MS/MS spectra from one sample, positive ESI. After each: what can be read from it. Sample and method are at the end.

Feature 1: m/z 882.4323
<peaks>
pico 83.0497 intens. 6.4 "C5H7O+"
pico 101.0600 intens. 2.0
pico 111.0443 intens. 17.0 "C6H7O2+"
pico 113.0599 intens. 2.3
pico 127.0754 intens. 4.4 "C7H11O2+"
pico 129.0547 intens. 2.7
pico 155.0701 intens. 100.0
pico 156.0735 intens. 8.5
pico 173.0807 intens. 22.4
pico 199.0963 intens. 2.8
pico 217.1068 intens. 22.6 "C10H17O5+"
pico 218.1101 intens. 2.4
pico 389.1802 intens. 4.2 "C18H29O9+"
pico 433.2065 intens. 6.1
pico 452.1796 intens. 2.9
pico 821.3782 intens. 2.2
pico 865.4050 intens. 12.9 "C40H65O20+ (NH3 lost)"
pico 866.4081 intens. 7.5 "C39H64NO20+ (CH4 lost)"
</peaks>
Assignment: C40H68NO20+; most likely C40H64O20 as [M+NH4]+. No structure assigned. (p = 0.92). It comes off at 5.6 min.

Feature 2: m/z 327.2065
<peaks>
pico 95.0860 intens. 1.4
pico 121.0650 intens. 1.1
pico 121.0762 intens. 1.4
pico 123.0805 intens. 100.0 "C8H11O+"
pico 124.0838 intens. 10.0
pico 149.0709 intens. 35.4 "C8H9N2O+"
pico 150.0746 intens. 3.4
pico 271.1437 intens. 33.0 "C16H19N2O2+ (C4H8 lost)"
pico 272.1470 intens. 7.4
pico 327.2064 intens. 1.6 "C20H27N2O2+ (precursor)"
</peaks>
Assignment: C20H27N2O2+; most likely C20H26N2O2 as [M+H]+. No structure assigned. (p = 0.97). It comes off at 5.6 min.

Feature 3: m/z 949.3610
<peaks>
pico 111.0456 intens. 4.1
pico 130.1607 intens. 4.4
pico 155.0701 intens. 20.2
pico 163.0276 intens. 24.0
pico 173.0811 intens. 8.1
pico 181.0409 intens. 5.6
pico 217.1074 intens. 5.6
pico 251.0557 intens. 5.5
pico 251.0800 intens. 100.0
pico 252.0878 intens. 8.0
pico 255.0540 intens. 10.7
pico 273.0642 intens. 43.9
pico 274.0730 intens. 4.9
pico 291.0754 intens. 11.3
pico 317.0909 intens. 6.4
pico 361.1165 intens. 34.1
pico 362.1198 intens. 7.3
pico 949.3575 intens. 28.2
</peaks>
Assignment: Not annotated. It comes off at 5.6 min.

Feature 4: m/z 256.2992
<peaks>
pico 144.1746 intens. 13.8 "C9H22N+"
pico 145.1785 intens. 1.4
pico 186.2217 intens. 0.8 "C12H28N+ (C5H10 lost)"
pico 256.2996 intens. 100.0 "C17H38N+ (precursor)"
</peaks>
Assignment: The ion is C17H38N+. Likely class: Organonitrogen compounds. (p = 1.00). It comes off at 5.6 min.

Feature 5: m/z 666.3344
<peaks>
pico 83.0497 intens. 5.8 "C5H7O+"
pico 111.0443 intens. 14.7 "C6H7O2+"
pico 127.0754 intens. 3.8
pico 129.0546 intens. 4.1 "C6H9O3+"
pico 155.0702 intens. 100.0
pico 156.0736 intens. 9.3
pico 173.0808 intens. 25.5
pico 199.0965 intens. 2.8
pico 217.1069 intens. 30.8 "C10H17O5+"
pico 218.1102 intens. 3.3
pico 261.1329 intens. 2.8
pico 270.3150 intens. 3.5
pico 389.1802 intens. 4.0 "C18H29O9+"
pico 433.2065 intens. 3.2
pico 605.2806 intens. 4.7 "C28H45O14+ (C2H7NO lost)"
pico 649.3060 intens. 35.6 "C30H49O15+ (NH3 lost)"
pico 650.3096 intens. 14.7
pico 651.3118 intens. 2.2
</peaks>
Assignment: C30H52NO15+; most likely C30H48O15 as [M+NH4]+. No structure assigned. (p = 0.96). It comes off at 5.6 min.
Chance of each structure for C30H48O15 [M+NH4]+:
  O=C1CCCCC(=O)OCCOCCOC(=O)CCCCC(=O)OCCOCCOC(=O)CCCCC(=O)OCCOCCO1 (in silico) 0.21
  none of these 0.79

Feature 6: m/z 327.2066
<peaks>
pico 95.0859 intens. 1.4
pico 121.0649 intens. 1.3
pico 121.0759 intens. 1.2
pico 123.0806 intens. 100.0 "C8H11O+"
pico 124.0839 intens. 10.6
pico 149.0709 intens. 32.3 "C8H9N2O+"
pico 150.0744 intens. 3.5
pico 271.1438 intens. 27.5 "C16H19N2O2+ (C4H8 lost)"
pico 272.1471 intens. 6.9
pico 327.2066 intens. 1.4 "C20H27N2O2+ (precursor)"
</peaks>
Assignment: C20H27N2O2+; most likely C20H26N2O2 as [M+H]+. No structure assigned. Likely class: Benzene and substituted derivatives. (p = 0.97). It comes off at 5.6 min.

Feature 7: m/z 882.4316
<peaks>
pico 83.0497 intens. 5.7 "C5H7O+"
pico 101.0601 intens. 1.9
pico 111.0443 intens. 15.6 "C6H7O2+"
pico 127.0754 intens. 4.1 "C7H11O2+"
pico 129.0546 intens. 3.6
pico 155.0701 intens. 100.0
pico 156.0735 intens. 8.3
pico 173.0807 intens. 22.7
pico 174.0841 intens. 1.9
pico 199.0963 intens. 3.2
pico 217.1068 intens. 24.1 "C10H17O5+"
pico 218.1102 intens. 2.8
pico 261.1328 intens. 2.2
pico 389.1802 intens. 5.4 "C18H29O9+"
pico 433.2065 intens. 7.0
pico 821.3798 intens. 2.5
pico 865.4052 intens. 13.0 "C40H65O20+ (NH3 lost)"
pico 866.4081 intens. 7.4 "C39H64NO20+ (CH4 lost)"
</peaks>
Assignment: C40H68NO20+; most likely C40H64O20 as [M+NH4]+. No structure assigned. (p = 0.92). It comes off at 5.7 min.

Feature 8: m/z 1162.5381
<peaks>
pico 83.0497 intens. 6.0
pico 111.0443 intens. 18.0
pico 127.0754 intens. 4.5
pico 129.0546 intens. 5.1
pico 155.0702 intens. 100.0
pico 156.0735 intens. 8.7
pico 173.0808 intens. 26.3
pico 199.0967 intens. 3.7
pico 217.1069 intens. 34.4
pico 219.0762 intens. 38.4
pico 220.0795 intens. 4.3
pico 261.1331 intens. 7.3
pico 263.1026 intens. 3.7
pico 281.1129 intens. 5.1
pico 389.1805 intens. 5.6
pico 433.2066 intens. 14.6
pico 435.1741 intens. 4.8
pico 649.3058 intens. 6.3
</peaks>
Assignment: Unknown. It comes off at 5.7 min.

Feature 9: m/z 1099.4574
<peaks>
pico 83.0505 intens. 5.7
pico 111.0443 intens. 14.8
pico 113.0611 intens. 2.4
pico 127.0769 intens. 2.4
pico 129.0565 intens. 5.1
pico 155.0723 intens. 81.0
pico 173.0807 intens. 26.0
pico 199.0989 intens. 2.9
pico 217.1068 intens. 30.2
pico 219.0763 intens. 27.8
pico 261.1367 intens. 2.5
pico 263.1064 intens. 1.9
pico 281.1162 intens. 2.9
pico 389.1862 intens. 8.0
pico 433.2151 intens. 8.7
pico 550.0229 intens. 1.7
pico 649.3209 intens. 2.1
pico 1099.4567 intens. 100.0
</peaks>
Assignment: Unknown. It comes off at 5.7 min.

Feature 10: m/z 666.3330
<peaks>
pico 83.0497 intens. 6.1 "C5H7O+"
pico 111.0443 intens. 14.5 "C6H7O2+"
pico 127.0753 intens. 4.0
pico 129.0547 intens. 4.5 "C6H9O3+"
pico 155.0701 intens. 100.0
pico 156.0735 intens. 8.9
pico 173.0807 intens. 24.5
pico 174.0840 intens. 2.5
pico 199.0964 intens. 2.9
pico 217.1068 intens. 30.0 "C10H17O5+"
pico 218.1101 intens. 3.9
pico 261.1326 intens. 2.4
pico 389.1801 intens. 4.2 "C18H29O9+"
pico 433.2071 intens. 4.0 "C20H33O10+"
pico 605.2802 intens. 4.2 "C28H45O14+ (C2H7NO lost)"
pico 649.3058 intens. 35.4 "C30H49O15+ (NH3 lost)"
pico 650.3093 intens. 15.6
pico 651.3122 intens. 2.6
</peaks>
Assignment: C30H52NO15+; most likely C30H48O15 as [M+NH4]+. No structure assigned. (p = 0.96). It comes off at 5.7 min.
Chance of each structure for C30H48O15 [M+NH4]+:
  O=C1CCCCC(=O)OCCOCCOC(=O)CCCCC(=O)OCCOCCOC(=O)CCCCC(=O)OCCOCCO1 (in silico) 0.21
  none of these 0.79

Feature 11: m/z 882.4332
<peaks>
pico 83.0497 intens. 5.5 "C5H7O+"
pico 111.0443 intens. 14.5 "C6H7O2+"
pico 113.0600 intens. 2.4
pico 127.0754 intens. 3.9
pico 129.0547 intens. 3.1
pico 155.0701 intens. 100.0
pico 156.0735 intens. 8.2
pico 173.0807 intens. 23.2
pico 174.0842 intens. 2.2
pico 199.0964 intens. 2.8
pico 217.1068 intens. 24.6 "C10H17O5+"
pico 218.1102 intens. 2.7
pico 261.1330 intens. 2.4
pico 389.1803 intens. 5.0 "C18H29O9+"
pico 433.2067 intens. 6.5
pico 821.3797 intens. 2.6
pico 865.4049 intens. 14.5 "C40H65O20+ (NH3 lost)"
pico 866.4089 intens. 8.1 "C39H64NO20+ (CH4 lost)"
</peaks>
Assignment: C40H68NO20+; most likely C40H64O20 as [M+NH4]+. No structure assigned. (p = 0.92). It comes off at 5.7 min.

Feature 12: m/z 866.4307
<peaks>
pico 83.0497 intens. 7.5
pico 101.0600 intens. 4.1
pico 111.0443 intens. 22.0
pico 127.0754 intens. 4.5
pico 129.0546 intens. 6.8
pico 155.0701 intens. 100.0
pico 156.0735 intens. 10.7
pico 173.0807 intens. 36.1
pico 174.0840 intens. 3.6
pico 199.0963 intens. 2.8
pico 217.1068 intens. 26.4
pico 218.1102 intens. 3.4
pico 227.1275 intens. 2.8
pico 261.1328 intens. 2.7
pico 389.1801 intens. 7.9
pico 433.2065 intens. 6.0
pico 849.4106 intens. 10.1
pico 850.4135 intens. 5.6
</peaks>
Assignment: Not annotated. It comes off at 5.8 min.

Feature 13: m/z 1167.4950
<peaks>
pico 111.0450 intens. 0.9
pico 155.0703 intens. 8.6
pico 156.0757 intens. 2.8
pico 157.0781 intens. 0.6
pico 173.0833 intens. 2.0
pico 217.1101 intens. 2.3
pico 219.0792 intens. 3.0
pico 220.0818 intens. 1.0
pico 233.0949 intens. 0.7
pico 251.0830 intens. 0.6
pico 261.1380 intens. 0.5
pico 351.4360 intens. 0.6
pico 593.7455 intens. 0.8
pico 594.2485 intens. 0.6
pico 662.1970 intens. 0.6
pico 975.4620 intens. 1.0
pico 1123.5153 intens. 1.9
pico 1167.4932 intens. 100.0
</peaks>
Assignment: Not annotated. It comes off at 5.8 min.

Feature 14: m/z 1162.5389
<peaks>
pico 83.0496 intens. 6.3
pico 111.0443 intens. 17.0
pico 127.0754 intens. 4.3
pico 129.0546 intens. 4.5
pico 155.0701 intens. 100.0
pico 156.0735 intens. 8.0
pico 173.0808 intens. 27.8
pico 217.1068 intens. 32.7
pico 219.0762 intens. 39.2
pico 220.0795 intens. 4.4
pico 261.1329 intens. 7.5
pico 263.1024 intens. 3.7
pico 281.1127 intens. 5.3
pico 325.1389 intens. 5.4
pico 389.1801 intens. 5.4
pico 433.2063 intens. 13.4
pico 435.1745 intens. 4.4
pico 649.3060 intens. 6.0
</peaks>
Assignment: No confident match or formula. It comes off at 5.8 min.

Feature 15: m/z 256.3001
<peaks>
pico 144.1746 intens. 14.1 "C9H22N+"
pico 145.1780 intens. 1.4
pico 186.2215 intens. 0.7 "C12H28N+ (C5H10 lost)"
pico 256.2996 intens. 100.0 "C17H38N+ (precursor)"
</peaks>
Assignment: The ion is C17H38N+. (p = 1.00). It comes off at 5.8 min.

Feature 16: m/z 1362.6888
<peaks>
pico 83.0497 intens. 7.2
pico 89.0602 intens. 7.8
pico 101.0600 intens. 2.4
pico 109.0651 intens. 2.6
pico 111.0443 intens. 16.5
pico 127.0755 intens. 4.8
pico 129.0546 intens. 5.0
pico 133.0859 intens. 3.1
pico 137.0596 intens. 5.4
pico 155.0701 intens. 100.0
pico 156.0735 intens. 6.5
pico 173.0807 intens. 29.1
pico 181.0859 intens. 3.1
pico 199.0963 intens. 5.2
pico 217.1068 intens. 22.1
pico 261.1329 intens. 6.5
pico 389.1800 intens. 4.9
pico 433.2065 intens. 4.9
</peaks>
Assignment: No annotation. It comes off at 5.8 min.

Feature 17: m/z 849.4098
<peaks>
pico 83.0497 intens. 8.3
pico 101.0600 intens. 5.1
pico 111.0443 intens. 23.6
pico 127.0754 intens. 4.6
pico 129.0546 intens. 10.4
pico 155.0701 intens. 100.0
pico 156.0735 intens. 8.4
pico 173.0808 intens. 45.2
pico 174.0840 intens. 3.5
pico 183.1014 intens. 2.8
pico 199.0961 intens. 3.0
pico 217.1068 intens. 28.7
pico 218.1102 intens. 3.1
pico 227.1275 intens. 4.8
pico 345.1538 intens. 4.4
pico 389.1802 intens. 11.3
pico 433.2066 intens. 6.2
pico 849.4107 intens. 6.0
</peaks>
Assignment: Unassigned. It comes off at 5.9 min.

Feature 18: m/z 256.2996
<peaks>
pico 144.1746 intens. 14.1 "C9H22N+"
pico 145.1799 intens. 1.6
pico 186.2244 intens. 0.6
pico 256.2996 intens. 100.0 "C17H38N+ (precursor)"
</peaks>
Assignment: The ion is C17H38N+. (p = 1.00). It comes off at 5.9 min.

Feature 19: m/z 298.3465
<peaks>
pico 85.1017 intens. 0.8
pico 102.1280 intens. 2.8 "C6H16N+"
pico 184.2057 intens. 0.9
pico 186.2215 intens. 39.5 "C12H28N+"
pico 187.2248 intens. 5.7
pico 214.2525 intens. 0.8
pico 282.2789 intens. 0.6
pico 298.3464 intens. 100.0 "C20H44N+ (precursor)"
</peaks>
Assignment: The ion is C20H44N+. Likely class: Organonitrogen compounds. (p = 0.97). It comes off at 5.9 min.

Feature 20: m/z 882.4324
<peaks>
pico 83.0497 intens. 6.5 "C5H7O+"
pico 101.0601 intens. 2.8
pico 103.0757 intens. 4.3 "C5H11O2+"
pico 111.0443 intens. 14.6 "C6H7O2+"
pico 127.0754 intens. 4.3 "C7H11O2+"
pico 129.0547 intens. 4.1 "C6H9O3+"
pico 155.0702 intens. 100.0
pico 156.0736 intens. 8.0
pico 173.0808 intens. 22.2
pico 174.0840 intens. 1.9
pico 199.0964 intens. 3.0
pico 217.1069 intens. 21.9 "C10H17O5+"
pico 218.1103 intens. 2.3
pico 261.1333 intens. 2.5
pico 389.1801 intens. 4.9
pico 433.2066 intens. 6.6
pico 865.4054 intens. 11.3 "C40H65O20+ (NH3 lost)"
pico 866.4086 intens. 5.6
</peaks>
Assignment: C40H68NO20+; most likely C40H64O20 as [M+NH4]+. No structure assigned. (p = 0.92). It comes off at 5.9 min.

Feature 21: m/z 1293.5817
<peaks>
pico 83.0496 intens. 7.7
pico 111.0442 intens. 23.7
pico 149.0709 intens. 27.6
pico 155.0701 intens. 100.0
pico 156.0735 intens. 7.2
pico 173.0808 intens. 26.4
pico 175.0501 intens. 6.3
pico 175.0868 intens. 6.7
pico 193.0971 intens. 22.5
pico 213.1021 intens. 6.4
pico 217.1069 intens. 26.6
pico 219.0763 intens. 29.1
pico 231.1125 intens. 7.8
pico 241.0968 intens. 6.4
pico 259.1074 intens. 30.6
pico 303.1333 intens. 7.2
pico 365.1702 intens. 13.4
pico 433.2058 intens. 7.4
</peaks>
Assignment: Unassigned. It comes off at 6.0 min.

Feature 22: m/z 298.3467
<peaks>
pico 85.1016 intens. 0.5
pico 102.1281 intens. 1.9 "C6H16N+"
pico 186.2215 intens. 20.3 "C12H28N+"
pico 187.2249 intens. 3.1
pico 214.2532 intens. 0.6
pico 298.3465 intens. 100.0 "C20H44N+ (precursor)"
</peaks>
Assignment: The ion is C20H44N+. (p = 0.97). It comes off at 6.0 min.

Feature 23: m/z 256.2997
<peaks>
pico 144.1746 intens. 13.6 "C9H22N+"
pico 145.1782 intens. 1.3
pico 186.2216 intens. 0.8 "C12H28N+ (C5H10 lost)"
pico 256.2996 intens. 100.0 "C17H38N+ (precursor)"
</peaks>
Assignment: The ion is C17H38N+. (p = 1.00). It comes off at 6.0 min.

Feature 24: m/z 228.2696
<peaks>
pico 81.0712 intens. 0.9
pico 83.0868 intens. 0.9
pico 85.1025 intens. 0.7
pico 95.0859 intens. 1.3
pico 109.1026 intens. 1.0
pico 116.1436 intens. 23.7 "C7H18N+"
pico 117.1468 intens. 1.8
pico 228.2684 intens. 100.0 "C15H34N+ (precursor)"
</peaks>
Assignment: The ion is C15H34N+. (p = 0.98). It comes off at 6.0 min.

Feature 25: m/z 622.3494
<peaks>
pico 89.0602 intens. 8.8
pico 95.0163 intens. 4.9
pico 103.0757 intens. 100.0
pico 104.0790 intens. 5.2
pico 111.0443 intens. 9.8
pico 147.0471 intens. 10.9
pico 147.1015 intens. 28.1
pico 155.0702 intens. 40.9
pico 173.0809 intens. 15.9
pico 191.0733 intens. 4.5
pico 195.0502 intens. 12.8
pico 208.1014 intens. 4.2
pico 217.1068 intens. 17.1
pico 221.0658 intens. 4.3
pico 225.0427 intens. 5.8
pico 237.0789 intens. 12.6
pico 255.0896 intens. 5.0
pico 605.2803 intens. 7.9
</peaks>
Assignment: Unknown. It comes off at 6.1 min.

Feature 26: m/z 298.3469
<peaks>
pico 85.1016 intens. 0.5
pico 102.1281 intens. 1.8 "C6H16N+"
pico 184.2059 intens. 0.6
pico 186.2216 intens. 20.7 "C12H28N+"
pico 187.2250 intens. 3.0
pico 214.2527 intens. 0.5
pico 298.3465 intens. 100.0 "C20H44N+ (precursor)"
</peaks>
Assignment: The ion is C20H44N+. (p = 0.97). It comes off at 6.1 min.

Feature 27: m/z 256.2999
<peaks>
pico 144.1747 intens. 15.2 "C9H22N+"
pico 145.1782 intens. 1.6
pico 186.2218 intens. 0.7 "C12H28N+ (C5H10 lost)"
pico 256.2997 intens. 100.0 "C17H38N+ (precursor)"
</peaks>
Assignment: The ion is C17H38N+. Likely class: Organonitrogen compounds. (p = 1.00). It comes off at 6.1 min.

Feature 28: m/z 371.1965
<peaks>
pico 95.0859 intens. 2.4
pico 108.0573 intens. 1.6
pico 123.0806 intens. 100.0 "C8H11O+"
pico 124.0839 intens. 9.8
pico 175.0502 intens. 15.8 "C9H7N2O2+"
pico 176.0538 intens. 1.7
pico 193.0607 intens. 38.0 "C9H9N2O3+"
pico 194.0641 intens. 4.2
pico 297.1232 intens. 1.3
pico 315.1335 intens. 6.0 "C17H19N2O4+ (C4H8 lost)"
pico 316.1371 intens. 1.6
</peaks>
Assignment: C21H27N2O4+; most likely C21H26N2O4 as [M+H]+. No structure assigned. (p = 0.92). It comes off at 6.1 min.

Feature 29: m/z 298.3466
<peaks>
pico 102.1280 intens. 1.9 "C6H16N+"
pico 184.2056 intens. 0.7
pico 186.2215 intens. 22.1 "C12H28N+"
pico 187.2248 intens. 3.3
pico 214.2527 intens. 0.6
pico 298.3465 intens. 100.0 "C20H44N+ (precursor)"
</peaks>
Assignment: The ion is C20H44N+. (p = 0.97). It comes off at 6.2 min.

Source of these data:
Source: Homo sapiens
Acquired on: Q Exactive
Preparation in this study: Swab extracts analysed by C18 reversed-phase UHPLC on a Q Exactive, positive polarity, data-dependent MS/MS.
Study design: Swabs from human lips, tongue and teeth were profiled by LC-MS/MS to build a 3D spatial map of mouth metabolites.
Method: C18 RP-UHPLC, Q Exactive, positive mode
Material: mouth swab
Project: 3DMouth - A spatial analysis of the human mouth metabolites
Tags: Human, Swab, Mouth, Teeth
Repository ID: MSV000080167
